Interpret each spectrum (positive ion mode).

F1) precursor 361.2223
81.0702 47 "C6H9+";
85.0648 31;
95.0856 65 "C7H11+";
97.1013 31;
107.0855 37;
109.1013 42 "C8H13+";
111.0079 45 "C5H3O3+";
129.0182 999 "C5H5O4+";
131.0857 46 "C10H11+";
133.1015 32;
139.0027 36;
157.0133 60 "C6H5O5+";
185.0810 420 "C9H13O4+";
280.1988 32
-> [M+H]+ of C18H32O7: Tributyl citrate, CCCCOC(=O)CC(O)(CC(=O)OCCCC)C(=O)OCCCC, or an isomer much like it. Likely class: Carboxylic acids and derivatives. RT 10.7 min.
Candidates for C18H32O7 [M+H]+, with the chance of each: Tributyl citrate, CCCCOC(=O)CC(O)(CC(=O)OCCCC)C(=O)OCCCC: 28%; tris(2-methylpropyl) 2-hydroxypropane-1,2,3-tricarboxylate, CC(C)COC(=O)CC(O)(CC(=O)OCC(C)C)C(=O)OCC(C)C: 4%; none of these: 68%

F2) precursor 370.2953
85.1013 213 "C6H13+";
89.0598 272;
91.0543 35;
93.0699 95 "C7H9+";
95.0492 42 "C6H7O+";
121.0648 751 "C8H9O+";
133.0859 204;
139.0754 82 "C8H11O2+";
147.0805 43 "C10H11O+";
165.0911 571 "C10H13O2+";
183.1018 25;
209.1172 48;
227.1279 999 "C12H19O4+";
353.3053 31
-> C21H40NO4+; most likely C21H36O4 as [M+NH4]+. No structure assigned. Likely class: Phenol ethers. RT 10.8 min.
Candidates for C21H36O4 [M+NH4]+, with the chance of each: CCCCCCC(C)(C)c1ccc(OCCOCCOCCO)cc1: 29%; none of these: 71%

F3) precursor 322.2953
83.0857 63 "C6H11+";
85.1013 309 "C6H13+";
87.0442 69 "C4H7O2+";
89.0598 999;
97.1012 22;
103.0754 24;
131.1067 140 "C7H15O2+";
147.1016 64 "C7H15O3+";
165.1123 25;
229.2163 128 "C14H29O2+ loss of C3H11NO2";
287.2582 56 "C17H35O3+ loss of H2O + NH3";
305.2688 101 "C17H37O4+ loss of NH3"
-> C17H40NO4+; most likely C17H36O4 as [M+NH4]+. No structure assigned. RT 10.7 min.
Candidates for C17H36O4 [M+NH4]+, with the chance of each: CCCCCCCCCCOCCOCCOCC(C)O (in silico): 16%; none of these: 84%

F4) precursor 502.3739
85.1013 207 "C6H13+";
89.0598 999;
107.0856 269 "C8H11+";
121.0648 598 "C8H9O+";
131.0856 193 "C10H11+";
133.0860 748;
149.0962 385 "C10H13O+";
163.0754 191 "C10H11O2+";
165.0911 432 "C10H13O2+";
167.1068 346 "C10H15O2+";
247.2057 277 "C17H27O+";
291.2319 430;
359.2067 480 "C18H31O7+";
485.3474 257 "C27H49O7+ loss of NH3"
-> Composition C27H52NO7+; not identified further. Likely class: Benzene and substituted derivatives. RT 10.8 min.

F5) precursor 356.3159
81.0701 280 "C6H9+";
93.0699 152 "C7H9+";
95.0856 341 "C7H11+";
107.0857 167 "C8H11+";
109.1014 231 "C8H13+";
121.1012 225 "C9H13+";
123.1168 122 "C9H15+";
133.1013 119 "C10H13+";
135.1169 212 "C10H15+";
233.1902 125;
293.2477 315 "C19H33O2+ loss of C2H9NO";
311.2581 119 "C19H35O3+ loss of C2H7N";
314.2477 122;
321.2789 999 "C21H37O2+ loss of H2O + NH3"
-> C21H42NO3+; most likely C21H38O3 as [M+NH4]+. No structure assigned. RT 10.8 min.

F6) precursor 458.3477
85.1013 227 "C6H13+";
89.0598 885;
107.0855 223 "C8H11+";
121.0648 801 "C8H9O+";
131.0856 238 "C10H11+";
133.0860 672;
149.0962 324 "C10H13O+";
165.0911 555 "C10H13O2+";
167.1067 206 "C10H15O2+";
209.1173 232 "C12H17O3+";
247.2059 205 "C17H27O+";
291.2320 231;
315.1805 999 "C16H27O6+";
441.3212 256 "C25H45O6+ loss of NH3"
-> Composition C25H48NO6+; not identified further. RT 10.8 min.

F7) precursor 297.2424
81.0700 549 "C6H9+";
83.0856 234 "C6H11+";
93.0699 233 "C7H9+";
95.0855 735 "C7H11+";
97.0648 197 "C6H9O+";
107.0855 314 "C8H11+";
109.1012 589 "C8H13+";
121.1012 533 "C9H13+";
123.1168 496 "C9H15+";
135.1168 437 "C10H15+";
137.1325 349 "C10H17+";
149.1326 211 "C11H17+";
261.2214 290 "C18H29O+ loss of 2 H2O";
279.2320 999 "C18H31O2+ loss of H2O"
-> Composition C18H33O3+; not identified further. RT 10.6 min.

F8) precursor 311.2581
81.0701 311 "C6H9+";
83.0857 143 "C6H11+";
93.0700 178 "C7H9+";
95.0856 442 "C7H11+";
97.0649 177 "C6H9O+";
107.0856 254 "C8H11+";
109.1013 302 "C8H13+";
121.1012 367 "C9H13+";
123.1169 161 "C9H15+";
135.1168 318 "C10H15+";
149.1326 161 "C11H17+";
175.1482 134;
275.2372 310 "C19H31O+ loss of 2 H2O";
293.2477 999 "C19H33O2+ loss of H2O"
-> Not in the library, but it fragments like FA 20:2 offset by +1.9793 = +O -CH2. So [M+H]+ of C19H34O3. The link is tentative. RT 10.8 min.

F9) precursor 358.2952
81.0700 431 "C6H9+";
93.0699 317 "C7H9+";
95.0856 653 "C7H11+";
105.0337 744 "C7H5O+";
107.0855 331 "C8H11+";
109.1012 662 "C8H13+";
121.1011 276 "C9H13+";
135.1171 318 "C10H15+";
155.1069 302 "C9H15O2+";
172.1335 362 "C9H18NO2+";
173.1179 358 "C9H17O3+";
187.1118 449 "C13H15O+";
291.2319 332 "C19H31O2+ loss of CH9NO2";
309.2424 999 "C19H33O3+ loss of CH7NO"
-> Ion formula probably C20H40NO4+. RT 10.7 min.

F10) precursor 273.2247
77.0058 109 "C2H5OS+";
81.0701 35 "C6H9+";
83.0857 123 "C6H11+";
85.1013 46 "C6H13+";
87.0264 39 "C4H7S+";
91.0213 41 "C3H7OS+";
95.0856 39 "C7H11+";
97.1012 109 "C7H13+";
105.0369 31 "C4H9OS+";
109.1012 24 "C8H13+";
111.1169 50 "C8H15+";
133.0682 28 "C6H13OS+";
147.0838 24 "C7H15OS+";
273.2249 999 "C16H33OS+ (precursor)"
-> C16H33OS+; most likely C16H32OS as [M+H]+. No structure assigned. RT 10.8 min.

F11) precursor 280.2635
81.0701 999 "C6H9+";
83.0857 480 "C6H11+";
95.0856 994 "C7H11+";
97.1012 360 "C7H13+";
109.1012 708 "C8H13+";
119.0856 266 "C9H11+";
121.1012 300 "C9H13+";
123.1168 332 "C9H15+";
133.1012 408 "C10H13+";
147.1169 291 "C11H15+";
161.1326 278;
245.2265 703 "C18H29+ loss of H2O + NH3";
263.2371 613 "C18H31O+ loss of NH3";
280.2635 407 "C18H34NO+ (precursor)"
-> Composition C18H34NO+; not identified further. Likely class: Fatty Acyls. RT 10.7 min.

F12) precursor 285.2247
77.0058 51 "C2H5OS+";
81.0701 88 "C6H9+";
83.0857 86 "C6H11+";
91.0213 23 "C3H7OS+";
95.0856 130 "C7H11+";
97.1013 88 "C7H13+";
109.1012 112 "C8H13+";
111.1169 48 "C8H15+";
123.1168 77 "C9H15+";
137.1325 39 "C10H17+";
147.0839 29 "C7H15OS+";
151.1482 23 "C11H19+";
235.2424 25 "C17H31+ loss of H2OS";
285.2249 999 "C17H33OS+ (precursor)"
-> C17H33OS+; most likely C17H32OS as [M+H]+. No structure assigned. RT 10.8 min.

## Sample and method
Source given for the study: environmental samples
Mass spectrometer: Q Exactive
Study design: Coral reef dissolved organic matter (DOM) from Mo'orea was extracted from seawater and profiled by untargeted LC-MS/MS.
Material: seawater DOM (PPL extract)
Method: Q Exactive LC-MS/MS, PPL extract
Setting: coral reef, Mo'orea
Study: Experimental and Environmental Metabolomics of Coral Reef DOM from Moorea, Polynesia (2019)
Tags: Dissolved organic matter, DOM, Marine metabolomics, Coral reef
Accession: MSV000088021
